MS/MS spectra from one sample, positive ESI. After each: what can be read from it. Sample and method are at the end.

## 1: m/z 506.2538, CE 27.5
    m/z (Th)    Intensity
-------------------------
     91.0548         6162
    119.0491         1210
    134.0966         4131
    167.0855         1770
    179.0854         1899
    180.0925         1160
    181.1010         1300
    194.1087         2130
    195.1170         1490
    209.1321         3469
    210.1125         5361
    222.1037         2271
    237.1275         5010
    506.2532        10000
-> Composition C30H36NO6+; not identified further. (p = 0.94).
Peak formulas, by exact mass: 91.0548 C7H7+ | 119.0491 C8H7O+ | 134.0966 C9H12N+ | 167.0855 C13H11+ | 179.0854 C14H11+ | 181.1010 C14H13+ | 194.1087 C15H14+• | 195.1170 C15H15+ | 209.1321 C16H17+ | 210.1125 C11H16NO3+ | 222.1037 C16H14O+• | 237.1275 C17H17O+ | 506.2532 C30H36NO6+ precursor

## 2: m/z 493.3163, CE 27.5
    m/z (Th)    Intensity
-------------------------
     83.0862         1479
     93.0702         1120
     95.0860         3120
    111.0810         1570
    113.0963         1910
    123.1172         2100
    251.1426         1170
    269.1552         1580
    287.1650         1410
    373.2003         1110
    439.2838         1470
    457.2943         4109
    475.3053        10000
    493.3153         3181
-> Composition C28H45O7+; not identified further. (p = 0.98).
Peak formulas, by exact mass: 83.0862 C6H11+ | 93.0702 C7H9+ | 95.0860 C7H11+ | 111.0810 C7H11O+ | 113.0963 C7H13O+ | 123.1172 C9H15+ | 251.1426 C18H19O+ | 287.1650 C18H23O3+ | 439.2838 C28H39O4+ (loss of 3 H2O) | 457.2943 C28H41O5+ (loss of 2 H2O) | 475.3053 C28H43O6+ (loss of H2O) | 493.3153 C28H45O7+ precursor

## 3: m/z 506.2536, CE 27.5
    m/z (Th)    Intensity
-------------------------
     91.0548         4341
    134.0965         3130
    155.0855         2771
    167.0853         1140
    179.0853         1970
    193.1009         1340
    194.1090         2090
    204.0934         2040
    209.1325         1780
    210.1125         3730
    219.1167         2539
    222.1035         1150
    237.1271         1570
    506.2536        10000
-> Composition C30H36NO6+; not identified further. (p = 0.94).
Peak formulas, by exact mass: 91.0548 C7H7+ | 134.0965 C9H12N+ | 155.0855 C12H11+ | 167.0853 C13H11+ | 179.0853 C14H11+ | 193.1009 C15H13+ | 194.1090 C15H14+• | 204.0934 C16H12+• | 209.1325 C16H17+ | 210.1125 C11H16NO3+ | 219.1167 C17H15+ | 222.1035 C16H14O+• | 237.1271 C17H17O+ | 506.2536 C30H36NO6+ precursor

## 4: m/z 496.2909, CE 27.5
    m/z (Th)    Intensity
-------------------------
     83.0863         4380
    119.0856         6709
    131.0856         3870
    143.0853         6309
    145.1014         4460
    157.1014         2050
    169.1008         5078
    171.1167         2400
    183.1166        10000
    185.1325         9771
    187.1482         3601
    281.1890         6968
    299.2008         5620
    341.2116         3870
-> Likely formula C26H38O8 ([M+NH4]+, ion C26H42NO8+). (p = 0.96).
Peak formulas, by exact mass: 83.0863 C6H11+ | 119.0856 C9H11+ | 131.0856 C10H11+ | 143.0853 C11H11+ | 145.1014 C11H13+ | 157.1014 C12H13+ | 169.1008 C13H13+ | 171.1167 C13H15+ | 183.1166 C14H15+ | 185.1325 C14H17+ | 187.1482 C14H19+ | 299.2008 C20H27O2+

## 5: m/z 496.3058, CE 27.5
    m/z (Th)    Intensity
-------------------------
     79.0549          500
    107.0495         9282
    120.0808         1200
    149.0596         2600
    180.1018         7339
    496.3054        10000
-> Best ion formula, uncertain: C30H42NO5+. (p = 0.61).
Peak formulas, by exact mass: 79.0549 C6H7+ | 107.0495 C7H7O+ | 120.0808 C8H10N+ | 149.0596 C9H9O2+ | 180.1018 C10H14NO2+ | 496.3054 C30H42NO5+ precursor

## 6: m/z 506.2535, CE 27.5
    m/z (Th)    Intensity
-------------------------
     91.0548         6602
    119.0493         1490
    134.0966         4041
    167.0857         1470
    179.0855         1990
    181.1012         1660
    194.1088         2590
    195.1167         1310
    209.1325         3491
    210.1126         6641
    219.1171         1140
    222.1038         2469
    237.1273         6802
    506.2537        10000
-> Composition C30H36NO6+; not identified further. (p = 0.94).
Peak formulas, by exact mass: 91.0548 C7H7+ | 119.0493 C8H7O+ | 134.0966 C9H12N+ | 167.0857 C13H11+ | 179.0855 C14H11+ | 181.1012 C14H13+ | 194.1088 C15H14+• | 195.1167 C15H15+ | 209.1325 C16H17+ | 210.1126 C11H16NO3+ | 219.1171 C17H15+ | 222.1038 C16H14O+• | 237.1273 C17H17O+ | 506.2537 C30H36NO6+ precursor

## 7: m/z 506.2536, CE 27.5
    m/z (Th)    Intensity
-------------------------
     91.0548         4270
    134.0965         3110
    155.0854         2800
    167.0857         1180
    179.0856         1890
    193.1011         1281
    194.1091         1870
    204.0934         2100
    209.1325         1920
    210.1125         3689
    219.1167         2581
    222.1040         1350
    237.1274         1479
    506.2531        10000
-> Composition C30H36NO6+; not identified further. (p = 0.94).
Peak formulas, by exact mass: 91.0548 C7H7+ | 134.0965 C9H12N+ | 155.0854 C12H11+ | 167.0857 C13H11+ | 179.0856 C14H11+ | 193.1011 C15H13+ | 194.1091 C15H14+• | 204.0934 C16H12+• | 209.1325 C16H17+ | 210.1125 C11H16NO3+ | 219.1167 C17H15+ | 222.1040 C16H14O+• | 237.1274 C17H17O+ | 506.2531 C30H36NO6+ precursor

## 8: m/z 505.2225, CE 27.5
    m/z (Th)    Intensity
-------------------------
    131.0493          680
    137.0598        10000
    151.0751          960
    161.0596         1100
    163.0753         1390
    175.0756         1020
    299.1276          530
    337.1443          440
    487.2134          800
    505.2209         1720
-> Composition C30H33O7+; not identified further. (p = 0.95).
Peak formulas, by exact mass: 131.0493 C9H7O+ | 137.0598 C8H9O2+ | 151.0751 C9H11O2+ | 161.0596 C10H9O2+ | 163.0753 C10H11O2+ | 175.0756 C11H11O2+ | 299.1276 C18H19O4+ | 337.1443 C21H21O4+ | 487.2134 C30H31O6+ (loss of H2O) | 505.2209 C30H33O7+ precursor

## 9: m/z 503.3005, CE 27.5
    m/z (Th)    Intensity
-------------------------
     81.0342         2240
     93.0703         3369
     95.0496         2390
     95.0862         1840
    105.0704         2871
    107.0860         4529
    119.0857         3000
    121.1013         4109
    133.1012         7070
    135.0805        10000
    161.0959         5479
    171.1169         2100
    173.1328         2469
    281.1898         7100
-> Likely formula C29H42O7 ([M+H]+, ion C29H43O7+). (p = 0.82).
Peak formulas, by exact mass: 81.0342 C5H5O+ | 93.0703 C7H9+ | 95.0496 C6H7O+ | 95.0862 C7H11+ | 105.0704 C8H9+ | 107.0860 C8H11+ | 119.0857 C9H11+ | 121.1013 C9H13+ | 133.1012 C10H13+ | 135.0805 C9H11O+ | 161.0959 C11H13O+ | 171.1169 C13H15+ | 173.1328 C13H17+ | 281.1898 C20H25O+

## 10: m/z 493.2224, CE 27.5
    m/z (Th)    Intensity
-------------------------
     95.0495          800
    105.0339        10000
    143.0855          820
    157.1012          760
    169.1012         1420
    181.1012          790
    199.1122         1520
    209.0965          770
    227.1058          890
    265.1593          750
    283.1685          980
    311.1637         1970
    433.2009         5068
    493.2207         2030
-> Composition C29H33O7+; not identified further. (p = 0.98).
Peak formulas, by exact mass: 95.0495 C6H7O+ | 105.0339 C7H5O+ | 143.0855 C11H11+ | 157.1012 C12H13+ | 169.1012 C13H13+ | 181.1012 C14H13+ | 199.1122 C14H15O+ | 209.0965 C15H13O+ | 265.1593 C19H21O+ | 311.1637 C20H23O3+ | 433.2009 C27H29O5+ (loss of C2H4O2) | 493.2207 C29H33O7+ precursor

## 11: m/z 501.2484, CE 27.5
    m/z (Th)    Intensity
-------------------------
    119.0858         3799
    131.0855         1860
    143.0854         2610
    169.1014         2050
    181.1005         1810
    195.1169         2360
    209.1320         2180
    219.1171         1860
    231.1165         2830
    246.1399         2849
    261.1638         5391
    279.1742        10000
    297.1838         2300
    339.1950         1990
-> Composition C28H37O8+; not identified further. (p = 1.00).
Peak formulas, by exact mass: 119.0858 C9H11+ | 131.0855 C10H11+ | 143.0854 C11H11+ | 169.1014 C13H13+ | 181.1005 C14H13+ | 195.1169 C15H15+ | 209.1320 C16H17+ | 219.1171 C17H15+ | 231.1165 C18H15+ | 246.1399 C19H18+• | 261.1638 C20H21+ | 279.1742 C20H23O+ | 339.1950 C22H27O3+

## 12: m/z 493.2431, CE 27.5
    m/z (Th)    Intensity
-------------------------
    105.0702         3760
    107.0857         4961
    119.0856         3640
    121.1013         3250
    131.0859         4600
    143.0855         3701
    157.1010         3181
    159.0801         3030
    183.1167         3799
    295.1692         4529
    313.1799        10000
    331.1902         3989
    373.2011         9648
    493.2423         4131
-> Composition C26H37O9+; not identified further. (p = 1.00).
Peak formulas, by exact mass: 105.0702 C8H9+ | 107.0857 C8H11+ | 119.0856 C9H11+ | 121.1013 C9H13+ | 131.0859 C10H11+ | 143.0855 C11H11+ | 157.1010 C12H13+ | 159.0801 C11H11O+ | 183.1167 C14H15+ | 295.1692 C20H23O2+ | 313.1799 C20H25O3+ | 331.1902 C20H27O4+ | 373.2011 C22H29O5+ | 493.2423 C26H37O9+ precursor

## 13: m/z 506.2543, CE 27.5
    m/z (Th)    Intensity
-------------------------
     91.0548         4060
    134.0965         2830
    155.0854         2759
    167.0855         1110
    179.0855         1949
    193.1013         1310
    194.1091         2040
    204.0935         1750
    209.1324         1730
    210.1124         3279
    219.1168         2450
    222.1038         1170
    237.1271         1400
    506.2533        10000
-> Composition C30H36NO6+; not identified further. (p = 0.94).
Peak formulas, by exact mass: 91.0548 C7H7+ | 134.0965 C9H12N+ | 155.0854 C12H11+ | 167.0855 C13H11+ | 179.0855 C14H11+ | 193.1013 C15H13+ | 194.1091 C15H14+• | 204.0935 C16H12+• | 209.1324 C16H17+ | 210.1124 C11H16NO3+ | 219.1168 C17H15+ | 222.1038 C16H14O+• | 237.1271 C17H17O+ | 506.2533 C30H36NO6+ precursor

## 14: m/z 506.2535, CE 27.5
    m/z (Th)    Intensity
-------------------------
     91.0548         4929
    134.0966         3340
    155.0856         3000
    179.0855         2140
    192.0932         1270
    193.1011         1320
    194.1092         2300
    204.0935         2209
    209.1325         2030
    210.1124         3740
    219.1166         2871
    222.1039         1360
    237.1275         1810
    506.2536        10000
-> Composition C30H36NO6+; not identified further. (p = 0.94).
Peak formulas, by exact mass: 91.0548 C7H7+ | 134.0966 C9H12N+ | 155.0856 C12H11+ | 179.0855 C14H11+ | 192.0932 C15H12+• | 193.1011 C15H13+ | 194.1092 C15H14+• | 204.0935 C16H12+• | 209.1325 C16H17+ | 210.1124 C11H16NO3+ | 219.1166 C17H15+ | 222.1039 C16H14O+• | 237.1275 C17H17O+ | 506.2536 C30H36NO6+ precursor

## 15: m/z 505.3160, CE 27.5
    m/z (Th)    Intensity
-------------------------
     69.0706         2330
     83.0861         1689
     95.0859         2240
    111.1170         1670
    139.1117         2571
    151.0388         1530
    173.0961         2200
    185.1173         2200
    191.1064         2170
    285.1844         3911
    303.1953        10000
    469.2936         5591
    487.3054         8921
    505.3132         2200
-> Composition C29H45O7+; not identified further. (p = 1.00).
Ranked candidates for C29H44O7 [M+H]+: CCC1CC(C(C)(O)C2CCC3(O)C4=CC(=O)C5CC(O)C(O)CC5(C)C4CCC23C)OC(=O)C1C (0.19) | CC1OC(=O)C(C)C1CCC(C)(O)C1CCC2(O)C3=CC(=O)C4CC(O)C(O)CC4(C)C3CCC12C (0.03) | none of these (0.78)
Peak formulas, by exact mass: 69.0706 C5H9+ | 83.0861 C6H11+ | 95.0859 C7H11+ | 111.1170 C8H15+ | 139.1117 C9H15O+ | 151.0388 C8H7O3+ | 173.0961 C12H13O+ | 185.1173 C10H17O3+ | 191.1064 C12H15O2+ | 285.1844 C19H25O2+ | 303.1953 C19H27O3+ | 487.3054 C29H43O6+ (loss of H2O) | 505.3132 C29H45O7+ precursor

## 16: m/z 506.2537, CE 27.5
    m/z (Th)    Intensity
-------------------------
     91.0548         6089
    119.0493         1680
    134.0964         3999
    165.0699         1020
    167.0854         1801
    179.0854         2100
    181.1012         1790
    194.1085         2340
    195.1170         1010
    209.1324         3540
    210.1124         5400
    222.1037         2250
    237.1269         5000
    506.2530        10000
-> Composition C30H36NO6+; not identified further. (p = 0.94).
Peak formulas, by exact mass: 91.0548 C7H7+ | 119.0493 C8H7O+ | 134.0964 C9H12N+ | 165.0699 C13H9+ | 167.0854 C13H11+ | 179.0854 C14H11+ | 181.1012 C14H13+ | 194.1085 C15H14+• | 195.1170 C15H15+ | 209.1324 C16H17+ | 210.1124 C11H16NO3+ | 222.1037 C16H14O+• | 237.1269 C17H17O+ | 506.2530 C30H36NO6+ precursor

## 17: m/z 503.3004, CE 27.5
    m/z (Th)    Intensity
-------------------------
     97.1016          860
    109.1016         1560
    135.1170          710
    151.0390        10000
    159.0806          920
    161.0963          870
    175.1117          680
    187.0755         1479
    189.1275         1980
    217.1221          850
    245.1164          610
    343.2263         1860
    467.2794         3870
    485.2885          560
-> Composition C29H43O7+; not identified further. (p = 0.97).
Peak formulas, by exact mass: 97.1016 C7H13+ | 109.1016 C8H13+ | 135.1170 C10H15+ | 151.0390 C8H7O3+ | 159.0806 C11H11O+ | 161.0963 C11H13O+ | 175.1117 C12H15O+ | 187.0755 C12H11O2+ | 189.1275 C13H17O+ | 217.1221 C14H17O2+ | 245.1164 C15H17O3+ | 343.2263 C22H31O3+ | 467.2794 C29H39O5+ (loss of 2 H2O)

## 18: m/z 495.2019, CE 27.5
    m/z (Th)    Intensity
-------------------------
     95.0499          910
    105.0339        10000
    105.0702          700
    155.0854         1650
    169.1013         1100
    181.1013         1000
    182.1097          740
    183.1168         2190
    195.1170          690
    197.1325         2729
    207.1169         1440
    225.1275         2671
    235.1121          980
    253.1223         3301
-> Likely formula C28H30O8 ([M+H]+, ion C28H31O8+). (p = 0.83).
Peak formulas, by exact mass: 95.0499 C6H7O+ | 105.0339 C7H5O+ | 105.0702 C8H9+ | 155.0854 C12H11+ | 169.1013 C13H13+ | 181.1013 C14H13+ | 183.1168 C14H15+ | 195.1170 C15H15+ | 197.1325 C15H17+ | 207.1169 C16H15+ | 225.1275 C16H17O+ | 235.1121 C17H15O+ | 253.1223 C17H17O2+

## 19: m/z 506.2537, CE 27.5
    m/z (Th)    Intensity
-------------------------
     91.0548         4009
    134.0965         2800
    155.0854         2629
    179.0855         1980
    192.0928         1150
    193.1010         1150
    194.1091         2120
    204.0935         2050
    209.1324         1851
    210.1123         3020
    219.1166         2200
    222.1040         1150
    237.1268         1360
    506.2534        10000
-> Composition C30H36NO6+; not identified further. (p = 0.94).
Peak formulas, by exact mass: 91.0548 C7H7+ | 134.0965 C9H12N+ | 155.0854 C12H11+ | 179.0855 C14H11+ | 192.0928 C15H12+• | 193.1010 C15H13+ | 194.1091 C15H14+• | 204.0935 C16H12+• | 209.1324 C16H17+ | 210.1123 C11H16NO3+ | 219.1166 C17H15+ | 222.1040 C16H14O+• | 237.1268 C17H17O+ | 506.2534 C30H36NO6+ precursor

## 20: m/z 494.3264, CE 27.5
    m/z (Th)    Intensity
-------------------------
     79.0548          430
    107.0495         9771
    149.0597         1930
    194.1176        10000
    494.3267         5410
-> Best ion formula, uncertain: C31H44NO4+. (p = 0.88).
Peak formulas, by exact mass: 79.0548 C6H7+ | 107.0495 C7H7O+ | 149.0597 C9H9O2+ | 194.1176 C11H16NO2+ | 494.3267 C31H44NO4+ precursor

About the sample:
Species named by the depositors: Taxus wallichiana var. chinensis
MS platform: Q Exactive
Data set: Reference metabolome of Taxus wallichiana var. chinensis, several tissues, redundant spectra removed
